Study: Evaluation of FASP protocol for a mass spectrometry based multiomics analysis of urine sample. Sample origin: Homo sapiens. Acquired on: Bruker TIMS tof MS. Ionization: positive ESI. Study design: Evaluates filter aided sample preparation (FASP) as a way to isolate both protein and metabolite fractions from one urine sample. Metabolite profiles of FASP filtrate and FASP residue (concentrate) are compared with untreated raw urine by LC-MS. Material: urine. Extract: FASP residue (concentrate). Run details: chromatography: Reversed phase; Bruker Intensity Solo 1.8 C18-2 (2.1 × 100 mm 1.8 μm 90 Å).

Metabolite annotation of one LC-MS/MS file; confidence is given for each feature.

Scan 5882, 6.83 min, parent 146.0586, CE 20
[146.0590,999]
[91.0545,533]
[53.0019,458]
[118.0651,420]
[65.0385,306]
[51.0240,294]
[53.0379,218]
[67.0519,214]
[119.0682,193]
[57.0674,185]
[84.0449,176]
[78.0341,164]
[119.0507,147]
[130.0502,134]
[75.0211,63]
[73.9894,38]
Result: Composition C9H8NO+; not identified further. (p = 0.90).
Peak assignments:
- 146.0590 = C9H8NO+ (precursor)
- 118.0651 = C8H8N+
- 91.0545 = C7H7+
- 78.0341 = C5H4N+
- 65.0385 = C5H5+
- 53.0379 = C4H5+
- 53.0019 = C3HO+

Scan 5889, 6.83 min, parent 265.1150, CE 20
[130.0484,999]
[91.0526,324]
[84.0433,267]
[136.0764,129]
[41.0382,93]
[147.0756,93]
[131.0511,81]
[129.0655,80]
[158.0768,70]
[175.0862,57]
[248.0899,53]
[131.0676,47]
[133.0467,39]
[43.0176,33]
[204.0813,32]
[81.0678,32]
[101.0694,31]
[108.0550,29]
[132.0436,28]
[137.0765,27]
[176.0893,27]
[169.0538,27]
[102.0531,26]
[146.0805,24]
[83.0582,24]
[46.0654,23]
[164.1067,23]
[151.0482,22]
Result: [M+H]+ of C13H16N2O4: Phenylacetylglutamine, NC(=O)CCC(NC(=O)Cc1ccccc1)C(=O)O. (p = 0.92).
Chance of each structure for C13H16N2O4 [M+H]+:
- 92% Phenylacetylglutamine, NC(=O)CCC(NC(=O)Cc1ccccc1)C(=O)O
- 8% none of these
Peak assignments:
- 248.0899 = C13H14NO4+
- 175.0862 = C10H11N2O+
- 147.0756 = C5H11N2O3+ from *NC(CCC(N)=O)C(=O)O
- 130.0484 = C5H8NO3+ from *C(CCC(N)=O)C(=O)O
- 129.0655 = C5H9N2O2+
- 91.0526 = C7H7+ benzyl/tropylium
- 84.0433 = C4H6NO+
- 41.0382 = C3H5+

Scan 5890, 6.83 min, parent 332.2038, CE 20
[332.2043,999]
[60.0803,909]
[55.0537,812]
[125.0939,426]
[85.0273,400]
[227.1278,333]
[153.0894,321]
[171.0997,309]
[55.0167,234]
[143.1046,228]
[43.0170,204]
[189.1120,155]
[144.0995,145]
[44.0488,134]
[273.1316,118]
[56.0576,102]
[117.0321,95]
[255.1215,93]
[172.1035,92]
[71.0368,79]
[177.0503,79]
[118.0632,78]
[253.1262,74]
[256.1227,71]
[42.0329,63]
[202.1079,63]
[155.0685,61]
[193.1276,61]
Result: CAR 9:1;O2, C16H29NO6, [M+H]+; acylcarnitine by its class-specific fragments.
Peak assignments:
- 332.2043 = C16H30NO6+ (precursor)
- 273.1316 = C13H21O6+
- 255.1215 = C13H19O5+
- 227.1278 = C15H17NO+•
- 171.0997 = C9H15O3+
- 155.0685 = C8H11O3+
- 153.0894 = C9H13O2+
- 143.1046 = C8H15O2+
- 117.0321 = C8H5O+
- 85.0273 = C4H5O2+
- 60.0803 = C3H10N+
- 55.0537 = C4H7+
- 55.0167 = C3H3O+
- 44.0488 = C2H6N+
- 43.0170 = C2H3O+
- 42.0329 = C2H4N+
